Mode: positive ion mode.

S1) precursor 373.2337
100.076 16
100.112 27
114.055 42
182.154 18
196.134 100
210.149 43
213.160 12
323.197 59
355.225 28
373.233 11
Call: C18H33N2O6+; most likely C18H32N2O6 as [M+H]+. No structure assigned. Confidence 0.99. Retention time: 301 s.
Assigned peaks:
  100.076 = C5H10NO+
  100.112 = C6H14N+
  114.055 = C5H8NO2+
  182.154 = C11H20NO+
  196.134 = C11H18NO2+
  210.149 = C12H20NO2+
  213.160 = C11H21N2O2+
  323.197 = C17H27N2O4+ (CH6O2 lost)
  373.233 = C18H33N2O6+ precursor
Possible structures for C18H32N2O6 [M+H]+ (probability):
  O=C(O)CCCCC(=O)NCCCCCCNC(=O)CCCCC(=O)O: 7%
  O=C(O)CCCCCC(=O)NCCCCCCNC(=O)CCCC(=O)O (in silico): 7%
  something else: 86%

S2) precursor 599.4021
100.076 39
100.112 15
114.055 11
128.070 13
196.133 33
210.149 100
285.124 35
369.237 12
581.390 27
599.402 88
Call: C30H55N4O8+; most likely C30H54N4O8 as [M+H]+. No structure assigned. Confidence 0.93. Retention time: 345 s.
Assigned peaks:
  100.076 = C5H10NO+
  100.112 = C6H14N+
  114.055 = C5H8NO2+
  128.070 = C6H10NO2+
  196.133 = C11H18NO2+
  210.149 = C12H20NO2+
  285.124 = C16H17N2O3+
  581.390 = C30H53N4O7+ (H2O lost)
  599.402 = C30H55N4O8+ precursor

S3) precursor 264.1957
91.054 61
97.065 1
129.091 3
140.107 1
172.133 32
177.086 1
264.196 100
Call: C16H26NO2+; most likely C16H26NO2 as [M]+. No structure assigned. Confidence 0.93. Retention time: 285 s.
Assigned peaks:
  91.054 = C7H7+
  129.091 = C7H13O2+
  172.133 = C9H18NO2+ (C7H8 lost)
  264.196 = C16H26NO2+ precursor
Possible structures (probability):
  COC(=O)CCCCC[N+](C)(C)Cc1ccccc1 as [M]+ (in silico): 21%
  methyl 6-[benzyl(ethyl)amino]hexanoate, CCN(CCCCCC(=O)OC)Cc1ccccc1 as [M+H]+: 9%
  something else: 70%

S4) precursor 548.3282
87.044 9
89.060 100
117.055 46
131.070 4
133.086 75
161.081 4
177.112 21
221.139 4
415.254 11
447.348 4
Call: C23H50NO13+; most likely C23H46O13 as [M+NH4]+. No structure assigned. Confidence 0.96. Retention time: 296 s.
Assigned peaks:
  87.044 = C4H7O2+
  89.060 = C4H9O2+
  117.055 = C5H9O3+
  133.086 = C6H13O3+
  177.112 = C8H17O4+
  415.254 = C18H39O10+
Possible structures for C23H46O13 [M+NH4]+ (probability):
  O=C(O)CCOCCOCCOCCOCCOCCOCCOCCOCCOCCOCCO: 20%
  COC(=O)COCCOCCOCCOCCOCCOCCOCCOCCOCCOCCO: 12%
  O=COCCOCCOCCOCCOCCOCCOCCOCCOCCOCCOCCO (in silico): 11%
  something else: 57%

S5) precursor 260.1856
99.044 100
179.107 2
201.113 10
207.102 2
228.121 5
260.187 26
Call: Composition C13H26NO4+; not identified further. Confidence 1.00. Retention time: 261 s.
Assigned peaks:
  99.044 = C5H7O2+
  201.113 = C10H17O4+ (C3H9N lost)
  260.187 = C13H26NO4+ precursor
Possible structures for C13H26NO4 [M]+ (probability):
  [4-carboxy-3-(3-methylbutanoyloxy)butyl]-trimethylazanium, CC(C)CC(=O)OC(CC[N+](C)(C)C)CC(=O)O: 9%
  (4-carboxy-3-pentanoyloxybutyl)-trimethylazanium, CCCCC(=O)OC(CC[N+](C)(C)C)CC(=O)O: 5%
  something else: 86%

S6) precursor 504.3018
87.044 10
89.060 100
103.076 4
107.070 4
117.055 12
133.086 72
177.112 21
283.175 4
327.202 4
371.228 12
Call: C21H46NO12+; most likely C21H42O12 as [M+NH4]+. No structure assigned. Class: Carboxylic acids and derivatives. Confidence 0.96. Retention time: 287 s.
Assigned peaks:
  87.044 = C4H7O2+
  89.060 = C4H9O2+
  117.055 = C5H9O3+
  133.086 = C6H13O3+
  177.112 = C8H17O4+
  283.175 = C12H27O7+
  371.228 = C16H35O9+
Possible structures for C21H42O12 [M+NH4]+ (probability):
  O=C(O)CCOCCOCCOCCOCCOCCOCCOCCOCCOCCO: 15%
  COC(=O)COCCOCCOCCOCCOCCOCCOCCOCCOCCO: 7%
  something else: 78%

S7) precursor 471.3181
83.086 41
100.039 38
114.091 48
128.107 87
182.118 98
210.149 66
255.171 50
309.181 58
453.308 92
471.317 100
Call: Composition C23H43N4O6+; not identified further. Confidence 0.91. Retention time: 269 s.
Assigned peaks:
  83.086 = C6H11+
  100.039 = C4H6NO2+
  114.091 = C6H12NO+
  128.107 = C7H14NO+
  182.118 = C10H16NO2+
  210.149 = C12H20NO2+
  255.171 = C13H23N2O3+
  309.181 = C16H25N2O4+
  453.308 = C23H41N4O5+ (H2O lost)
  471.317 = C23H43N4O6+ precursor

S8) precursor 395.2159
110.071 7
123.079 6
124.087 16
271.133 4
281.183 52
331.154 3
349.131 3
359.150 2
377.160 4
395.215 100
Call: C18H32N2NaO6+; most likely C18H32N2O6 as [M+Na]+. No structure assigned. Class: Carboxylic acids and derivatives. Another ion of the same compound would help confirm this. Confidence 0.93. Retention time: 301 s.
Assigned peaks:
  123.079 = C6H12NaO+
  271.133 = C17H19O3+
  281.183 = C13H26N2NaO3+
  395.215 = C18H32N2NaO6+ precursor

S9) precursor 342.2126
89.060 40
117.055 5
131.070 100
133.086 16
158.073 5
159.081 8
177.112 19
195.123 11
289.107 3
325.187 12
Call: C14H32NO8+; most likely C14H28O8 as [M+NH4]+. No structure assigned. Confidence 0.98. Retention time: 260 s.
Assigned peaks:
  89.060 = C4H9O2+
  117.055 = C5H9O3+
  131.070 = C6H11O3+
  133.086 = C6H13O3+
  159.081 = C11H11O+
  177.112 = C8H17O4+
  195.123 = C8H19O5+
  325.187 = C14H29O8+ (NH3 lost)
Possible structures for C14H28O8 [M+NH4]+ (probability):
  COC(=O)CCOCCOCCOCCOCCOCCO: 8%
  formylmethyl hexaethylene glycol, O=CCOCCOCCOCCOCCOCCOCCO: 7%
  something else: 85%

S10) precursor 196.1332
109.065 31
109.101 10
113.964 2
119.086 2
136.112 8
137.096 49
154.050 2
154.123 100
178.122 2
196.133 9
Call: Composition C11H18NO2+; not identified further. Confidence 1.00. Retention time: 276 s.
Assigned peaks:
  109.065 = C7H9O+ (C4H9NO lost)
  109.101 = C8H13+ (C3H5NO2 lost)
  136.112 = C9H14N+ (C2H4O2 lost)
  137.096 = C9H13O+ (C2H5NO lost)
  154.123 = C9H16NO+ (C2H2O lost)
  196.133 = C11H18NO2+ precursor

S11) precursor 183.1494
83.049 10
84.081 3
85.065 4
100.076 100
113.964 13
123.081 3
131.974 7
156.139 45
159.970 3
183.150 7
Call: C10H19N2O+; most likely C10H18N2O as [M+H]+. No structure assigned. Confidence 0.94. Retention time: 357 s.
Assigned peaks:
  83.049 = C5H7O+
  100.076 = C5H10NO+ (C5H9N lost)
  156.139 = C9H18NO+ (HCN lost)
  183.150 = C10H19N2O+ precursor

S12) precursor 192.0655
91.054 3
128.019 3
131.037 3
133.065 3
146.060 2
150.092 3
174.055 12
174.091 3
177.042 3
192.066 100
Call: Composition C10H10NO3+; not identified further. Confidence 0.99. Retention time: 308 s.
Assigned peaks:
  91.054 = C7H7+
  131.037 = C8H5NO+•
  133.065 = C9H9O+ (CHNO2 lost)
  146.060 = C9H8NO+ (CH2O2 lost)
  174.055 = C10H8NO2+ (H2O lost)
  177.042 = C9H7NO3+•
  192.066 = C10H10NO3+ precursor
Possible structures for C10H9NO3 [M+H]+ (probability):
  8-hydroxy-4-methoxy-1H-quinolin-2-one, COc1cc(O)nc2c(O)cccc12 (in silico): 7%
  7-hydroxy-6-methoxy-1H-quinolin-2-one, COc1cc2ccc(O)nc2cc1O: 5%
  5-hydroxyindole-3-acetic acid, O=C(O)Cc1c[nH]c2ccc(O)cc12: 4%
  4-hydroxy-7-methoxy-1H-quinolin-2-one, COc1ccc2c(O)cc(=O)[nH]c2c1: 3%
  something else: 81%

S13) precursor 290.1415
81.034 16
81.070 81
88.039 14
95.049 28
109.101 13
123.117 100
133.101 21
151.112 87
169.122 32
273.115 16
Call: C13H24NO4S+; most likely C13H23NO4S as [M+H]+. No structure assigned. Class: Carboxylic acids and derivatives. Confidence 0.96. Retention time: 321 s.
Assigned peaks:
  81.034 = C5H5O+
  81.070 = C6H9+
  88.039 = C3H6NO2+
  95.049 = C6H7O+
  109.101 = C8H13+
  123.117 = C9H15+
  133.101 = C10H13+
  151.112 = C10H15O+
  169.122 = C10H17O2+
  273.115 = C13H21O4S+ (NH3 lost)

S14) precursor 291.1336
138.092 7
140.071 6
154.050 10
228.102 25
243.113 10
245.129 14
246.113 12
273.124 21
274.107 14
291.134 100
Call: C15H19N2O4+; most likely C15H18N2O4 as [M+H]+. No structure assigned. Confidence 0.81. Retention time: 308 s.
Assigned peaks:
  138.092 = C8H12NO+
  140.071 = C7H10NO2+
  154.050 = C7H8NO3+
  228.102 = C14H14NO2+ (CH5NO2 lost)
  243.113 = C14H15N2O2+ (CH4O2 lost)
  245.129 = C14H17N2O2+ (CH2O2 lost)
  246.113 = C14H16NO3+ (CH3NO lost)
  273.124 = C15H17N2O3+ (H2O lost)
  274.107 = C15H16NO4+ (NH3 lost)
  291.134 = C15H19N2O4+ precursor

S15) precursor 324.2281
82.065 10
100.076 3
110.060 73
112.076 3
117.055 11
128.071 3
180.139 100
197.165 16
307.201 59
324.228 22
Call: Composition C17H30N3O3+; not identified further. Confidence 0.97. Retention time: 281 s.
Assigned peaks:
  82.065 = C5H8N+
  110.060 = C6H8NO+
  117.055 = C5H9O3+
  180.139 = C11H18NO+
  197.165 = C11H21N2O+
  307.201 = C17H27N2O3+ (NH3 lost)
  324.228 = C17H30N3O3+ precursor

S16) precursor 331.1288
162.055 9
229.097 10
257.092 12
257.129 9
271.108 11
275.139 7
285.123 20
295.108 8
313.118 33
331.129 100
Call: Composition C17H19N2O5+; not identified further. Confidence 0.99. Retention time: 301 s.
Assigned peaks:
  162.055 = C9H8NO2+
  229.097 = C13H13N2O2+
  257.092 = C14H13N2O3+ (C3H6O2 lost)
  257.129 = C15H17N2O2+ (C2H2O3 lost)
  271.108 = C15H15N2O3+ (C2H4O2 lost)
  275.139 = C15H19N2O3+ (C2O2 lost)
  285.123 = C16H17N2O3+ (CH2O2 lost)
  295.108 = C17H15N2O3+ (2 H2O lost)
  313.118 = C17H17N2O4+ (H2O lost)
  331.129 = C17H19N2O5+ precursor

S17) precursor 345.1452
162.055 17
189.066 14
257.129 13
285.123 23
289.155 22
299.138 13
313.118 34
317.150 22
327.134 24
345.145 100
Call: C18H21N2O5+; most likely C18H20N2O5 as [M+H]+. No structure assigned. Confidence 0.83. Retention time: 357 s.
Assigned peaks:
  162.055 = C9H8NO2+
  189.066 = C10H9N2O2+
  257.129 = C15H17N2O2+ (C3H4O3 lost)
  285.123 = C16H17N2O3+ (C2H4O2 lost)
  289.155 = C16H21N2O3+ (C2O2 lost)
  299.138 = C17H19N2O3+ (CH2O2 lost)
  313.118 = C17H17N2O4+ (CH4O lost)
  317.150 = C17H21N2O4+ (CO lost)
  327.134 = C18H19N2O4+ (H2O lost)
  345.145 = C18H21N2O5+ precursor

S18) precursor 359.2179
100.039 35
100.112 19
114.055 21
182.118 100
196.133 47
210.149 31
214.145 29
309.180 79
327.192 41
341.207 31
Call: C17H31N2O6+; most likely C17H30N2O6 as [M+H]+. No structure assigned. Class: Carboxylic acids and derivatives. Confidence 0.98. Retention time: 275 s.
Assigned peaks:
  100.039 = C4H6NO2+
  100.112 = C6H14N+
  114.055 = C5H8NO2+
  182.118 = C10H16NO2+
  196.133 = C11H18NO2+
  210.149 = C12H20NO2+
  214.145 = C11H20NO3+
  309.180 = C16H25N2O4+ (CH6O2 lost)
  327.192 = C16H27N2O5+ (CH4O lost)
  341.207 = C17H29N2O5+ (H2O lost)

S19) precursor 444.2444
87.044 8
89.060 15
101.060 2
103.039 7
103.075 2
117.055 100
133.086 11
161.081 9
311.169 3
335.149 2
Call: C18H38NO11+; most likely C18H34O11 as [M+NH4]+. No structure assigned. Class: Carboxylic acids and derivatives. Confidence 0.97. Retention time: 316 s.
Assigned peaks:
  87.044 = C4H7O2+
  89.060 = C4H9O2+
  103.039 = C4H7O3+
  117.055 = C5H9O3+
  133.086 = C6H13O3+
  161.081 = C7H13O4+
Possible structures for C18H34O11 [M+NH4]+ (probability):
  COC(=O)COCCOCCOCCOCCOCCOCCOCC(=O)OC: 49%
  O=C(O)CCOCCOCCOCCOCCOCCOCCOCCC(=O)O: 15%
  COC(=O)CCOCCOCCOCCOCCOCCOCCOCC(=O)O: 4%
  something else: 32%

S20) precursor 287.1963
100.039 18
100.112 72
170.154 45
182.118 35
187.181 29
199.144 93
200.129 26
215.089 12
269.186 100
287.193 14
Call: C14H27N2O4+; most likely C14H26N2O4 as [M+H]+. No structure assigned. Confidence 0.98. Retention time: 262 s.
Assigned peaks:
  100.039 = C4H6NO2+
  100.112 = C6H14N+
  170.154 = C10H20NO+
  182.118 = C10H16NO2+
  187.181 = C10H23N2O+
  199.144 = C10H19N2O2+ (C4H8O2 lost)
  200.129 = C10H18NO3+ (C4H9NO lost)
  269.186 = C14H25N2O3+ (H2O lost)

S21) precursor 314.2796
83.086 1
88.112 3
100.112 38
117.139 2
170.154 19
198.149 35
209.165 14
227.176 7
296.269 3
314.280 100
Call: C17H36N3O2+; most likely C17H35N3O2 as [M+H]+. No structure assigned. Confidence 0.98. Retention time: 275 s.
Assigned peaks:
  88.112 = C5H14N+
  100.112 = C6H14N+
  117.139 = C6H17N2+
  170.154 = C10H20NO+
  198.149 = C11H20NO2+
  227.176 = C12H23N2O2+ (C5H13N lost)
  296.269 = C17H34N3O+ (H2O lost)
  314.280 = C17H36N3O2+ precursor
Possible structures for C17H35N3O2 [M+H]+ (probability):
  CCCCCNC(=O)CCCCC(=O)NCCCCCCN (in silico): 20%
  something else: 80%

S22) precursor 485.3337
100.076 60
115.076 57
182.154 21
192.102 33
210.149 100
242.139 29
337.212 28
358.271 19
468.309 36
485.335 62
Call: Composition C24H45N4O6+; not identified further. Confidence 0.99. Retention time: 290 s.
Assigned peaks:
  100.076 = C5H10NO+
  115.076 = C6H11O2+
  182.154 = C11H20NO+
  192.102 = C11H14NO2+
  210.149 = C12H20NO2+
  242.139 = C12H20NO4+
  337.212 = C18H29N2O4+
  358.271 = C18H36N3O4+
  468.309 = C24H42N3O6+ (NH3 lost)
  485.335 = C24H45N4O6+ precursor

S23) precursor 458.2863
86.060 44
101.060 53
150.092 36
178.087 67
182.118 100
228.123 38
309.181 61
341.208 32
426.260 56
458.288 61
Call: C22H40N3O7+; most likely C22H39N3O7 as [M+H]+. No structure assigned. Confidence 0.99. Retention time: 310 s.
Assigned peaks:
  86.060 = C4H8NO+
  101.060 = C5H9O2+
  150.092 = C9H12NO+
  178.087 = C10H12NO2+
  182.118 = C10H16NO2+
  228.123 = C11H18NO4+
  309.181 = C16H25N2O4+
  341.208 = C17H29N2O5+
  426.260 = C21H36N3O6+ (CH4O lost)
  458.288 = C22H40N3O7+ precursor

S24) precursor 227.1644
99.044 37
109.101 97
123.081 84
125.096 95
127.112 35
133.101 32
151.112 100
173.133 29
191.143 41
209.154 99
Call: C13H23O3+; most likely C13H22O3 as [M+H]+. No structure assigned. Confidence 0.89. Retention time: 291 s.
Assigned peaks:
  99.044 = C5H7O2+
  109.101 = C8H13+
  123.081 = C8H11O+
  125.096 = C8H13O+
  127.112 = C8H15O+
  133.101 = C10H13+ (C3H10O3 lost)
  151.112 = C10H15O+ (C3H8O2 lost)
  173.133 = C13H17+ (3 H2O lost)
  191.143 = C13H19O+ (2 H2O lost)
  209.154 = C13H21O2+ (H2O lost)
Possible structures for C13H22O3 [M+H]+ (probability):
  6,6-dimethyl-2,5,10-undecanetrione, CC(=O)CCCC(C)(C)C(=O)CCC(C)=O: 19%
  something else: 81%

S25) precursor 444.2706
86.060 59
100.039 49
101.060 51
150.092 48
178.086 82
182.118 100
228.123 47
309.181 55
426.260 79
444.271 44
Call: C21H38N3O7+; most likely C21H37N3O7 as [M+H]+. No structure assigned. Confidence 0.85. Retention time: 273 s.
Assigned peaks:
  86.060 = C4H8NO+
  100.039 = C4H6NO2+
  101.060 = C5H9O2+
  150.092 = C9H12NO+
  178.086 = C10H12NO2+
  182.118 = C10H16NO2+
  228.123 = C11H18NO4+
  309.181 = C16H25N2O4+
  426.260 = C21H36N3O6+ (H2O lost)
  444.271 = C21H38N3O7+ precursor

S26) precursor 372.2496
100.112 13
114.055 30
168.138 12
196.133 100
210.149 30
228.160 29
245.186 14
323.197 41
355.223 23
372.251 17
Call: C18H34N3O5+; most likely C18H33N3O5 as [M+H]+. No structure assigned. Confidence 0.92. Retention time: 258 s.
Assigned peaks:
  100.112 = C6H14N+
  114.055 = C5H8NO2+
  168.138 = C10H18NO+
  196.133 = C11H18NO2+
  210.149 = C12H20NO2+
  228.160 = C12H22NO3+
  245.186 = C12H25N2O3+
  323.197 = C17H27N2O4+ (CH7NO lost)
  355.223 = C18H31N2O5+ (NH3 lost)
  372.251 = C18H34N3O5+ precursor

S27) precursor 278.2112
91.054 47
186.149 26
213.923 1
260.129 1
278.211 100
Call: C17H28NO2+; most likely C17H28NO2 as [M]+. No structure assigned. Confidence 0.91. Retention time: 295 s.
Assigned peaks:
  91.054 = C7H7+
  186.149 = C10H20NO2+ (C7H8 lost)
  278.211 = C17H28NO2+ precursor
Possible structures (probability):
  C[N+](C)(CCCCCCCC(=O)O)Cc1ccccc1 as [M]+ (in silico): 18%
  10-(benzylamino)decanoic acid, O=C(O)CCCCCCCCCNCc1ccccc1 as [M+H]+: 4%
  something else: 78%

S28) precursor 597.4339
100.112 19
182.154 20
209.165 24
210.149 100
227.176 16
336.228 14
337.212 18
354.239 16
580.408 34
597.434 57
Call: C30H57N6O6+; most likely C30H56N6O6 as [M+H]+. No structure assigned. Class: Fatty Acyls. Confidence 0.95. Retention time: 267 s.
Assigned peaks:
  100.112 = C6H14N+
  182.154 = C11H20NO+
  209.165 = C12H21N2O+
  210.149 = C12H20NO2+
  227.176 = C12H23N2O2+
  336.228 = C18H30N3O3+
  337.212 = C18H29N2O4+
  354.239 = C18H32N3O4+
  580.408 = C30H54N5O6+ (NH3 lost)
  597.434 = C30H57N6O6+ precursor
Possible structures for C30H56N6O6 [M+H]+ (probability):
  NC(=O)CCCCC(=O)NCCCCCCNC(=O)CCCCC(=O)NCCCCCCNC(=O)CCCCC(N)=O (in silico): 14%
  something else: 86%

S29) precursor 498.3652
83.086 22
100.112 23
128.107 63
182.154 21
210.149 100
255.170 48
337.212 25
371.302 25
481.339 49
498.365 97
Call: C25H48N5O5+; most likely C25H47N5O5 as [M+H]+. No structure assigned. Confidence 0.98. Retention time: 265 s.
Assigned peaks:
  83.086 = C6H11+
  100.112 = C6H14N+
  128.107 = C7H14NO+
  182.154 = C11H20NO+
  210.149 = C12H20NO2+
  255.170 = C13H23N2O3+
  337.212 = C18H29N2O4+
  371.302 = C19H39N4O3+
  481.339 = C25H45N4O5+ (NH3 lost)
  498.365 = C25H48N5O5+ precursor

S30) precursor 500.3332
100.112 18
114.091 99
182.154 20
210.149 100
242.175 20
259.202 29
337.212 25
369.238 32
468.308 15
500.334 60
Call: C25H46N3O7+; most likely C25H45N3O7 as [M+H]+. No structure assigned. Class: Fatty Acyls. Confidence 0.99. Retention time: 341 s.
Assigned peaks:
  100.112 = C6H14N+
  114.091 = C6H12NO+
  182.154 = C11H20NO+
  210.149 = C12H20NO2+
  242.175 = C13H24NO3+
  259.202 = C13H27N2O3+
  337.212 = C18H29N2O4+
  369.238 = C19H33N2O5+
  468.308 = C24H42N3O6+ (CH4O lost)
  500.334 = C25H46N3O7+ precursor

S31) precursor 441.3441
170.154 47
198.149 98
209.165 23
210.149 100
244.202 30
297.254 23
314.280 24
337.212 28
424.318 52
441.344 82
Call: C23H45N4O4+; most likely C23H44N4O4 as [M+H]+. No structure assigned. Confidence 0.98. Retention time: 349 s.
Assigned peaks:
  170.154 = C10H20NO+
  198.149 = C11H20NO2+
  209.165 = C12H21N2O+
  210.149 = C12H20NO2+
  244.202 = C12H26N3O2+
  297.254 = C17H33N2O2+
  314.280 = C17H36N3O2+
  424.318 = C23H42N3O4+ (NH3 lost)
  441.344 = C23H45N4O4+ precursor

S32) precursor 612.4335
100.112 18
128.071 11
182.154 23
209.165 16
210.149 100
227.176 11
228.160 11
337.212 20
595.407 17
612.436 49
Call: C31H58N5O7+; most likely C31H57N5O7 as [M+H]+. No structure assigned. Confidence 0.98. Retention time: 330 s.
Assigned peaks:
  100.112 = C6H14N+
  128.071 = C6H10NO2+
  182.154 = C11H20NO+
  209.165 = C12H21N2O+
  210.149 = C12H20NO2+
  227.176 = C12H23N2O2+
  228.160 = C12H22NO3+
  337.212 = C18H29N2O4+
  595.407 = C31H55N4O7+ (NH3 lost)
  612.436 = C31H58N5O7+ precursor

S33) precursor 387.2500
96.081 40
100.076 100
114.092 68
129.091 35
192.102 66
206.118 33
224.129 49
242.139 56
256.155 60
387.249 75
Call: C19H35N2O6+; most likely C19H34N2O6 as [M+H]+. No structure assigned. Confidence 0.99. Retention time: 359 s.
Assigned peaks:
  96.081 = C6H10N+
  100.076 = C5H10NO+
  114.092 = C6H12NO+
  129.091 = C7H13O2+
  192.102 = C11H14NO2+
  206.118 = C12H16NO2+
  224.129 = C12H18NO3+
  242.139 = C12H20NO4+
  256.155 = C13H22NO4+
  387.249 = C19H35N2O6+ precursor

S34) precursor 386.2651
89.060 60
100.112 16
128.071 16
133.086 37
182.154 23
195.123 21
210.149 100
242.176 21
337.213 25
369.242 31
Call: Composition C19H36N3O5+; not identified further. Confidence 0.91. Retention time: 285 s.
Assigned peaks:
  100.112 = C6H14N+
  128.071 = C6H10NO2+
  182.154 = C11H20NO+
  195.123 = C8H19O5+
  210.149 = C12H20NO2+
  242.176 = C13H24NO3+
  337.213 = C18H29N2O4+ (CH7NO lost)

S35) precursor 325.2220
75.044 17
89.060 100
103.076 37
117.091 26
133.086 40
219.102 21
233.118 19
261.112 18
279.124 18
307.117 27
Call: C15H33O7+; most likely C15H32O7 as [M+H]+. No structure assigned. Confidence 0.93. Retention time: 270 s.
Assigned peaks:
  75.044 = C3H7O2+
  89.060 = C4H9O2+
  103.076 = C5H11O2+
  117.091 = C6H13O2+
  133.086 = C6H13O3+

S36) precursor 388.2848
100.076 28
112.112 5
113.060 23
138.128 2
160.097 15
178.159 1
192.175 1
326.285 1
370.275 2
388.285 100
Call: Composition C24H38NO3+; not identified further. Confidence 0.94. Retention time: 326 s.
Assigned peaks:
  100.076 = C5H10NO+
  112.112 = C7H14N+
  113.060 = C6H9O2+
  138.128 = C9H16N+
  160.097 = C7H14NO3+
  326.285 = C23H36N+ (CH2O3 lost)
  370.275 = C24H36NO2+ (H2O lost)
  388.285 = C24H38NO3+ precursor

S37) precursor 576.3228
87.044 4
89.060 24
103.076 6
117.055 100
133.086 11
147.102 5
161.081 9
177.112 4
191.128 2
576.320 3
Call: C24H50NO14+; most likely C24H46O14 as [M+NH4]+. No structure assigned. Class: Carboxylic acids and derivatives. Confidence 0.98. Retention time: 345 s.
Assigned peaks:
  89.060 = C4H9O2+
  103.076 = C5H11O2+
  117.055 = C5H9O3+
  133.086 = C6H13O3+
  147.102 = C7H15O3+
  161.081 = C7H13O4+
  576.320 = C24H50NO14+ precursor
Possible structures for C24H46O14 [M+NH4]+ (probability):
  O=C(O)CCOCCOCCOCCOCCOCCOCCOCCOCCOCCOCCC(=O)O: 24%
  COC(=O)COCCOCCOCCOCCOCCOCCOCCOCCOCCOCC(=O)OC: 22%
  something else: 54%

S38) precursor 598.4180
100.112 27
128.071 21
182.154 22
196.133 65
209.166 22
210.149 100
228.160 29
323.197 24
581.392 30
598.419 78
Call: C30H56N5O7+; most likely C30H55N5O7 as [M+H]+. No structure assigned. Class: Fatty Acyls. Confidence 0.96. Retention time: 313 s.
Assigned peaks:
  100.112 = C6H14N+
  128.071 = C6H10NO2+
  182.154 = C11H20NO+
  196.133 = C11H18NO2+
  209.166 = C12H21N2O+
  210.149 = C12H20NO2+
  228.160 = C12H22NO3+
  323.197 = C17H27N2O4+
  581.392 = C30H53N4O7+ (NH3 lost)
  598.419 = C30H56N5O7+ precursor

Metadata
Organism or sample type: Pseudo-nitzschia subpacifica
MS platform: Q-Exactive
Sample: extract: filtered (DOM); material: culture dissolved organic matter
Data set: Pseudonitzschia Metabolomes
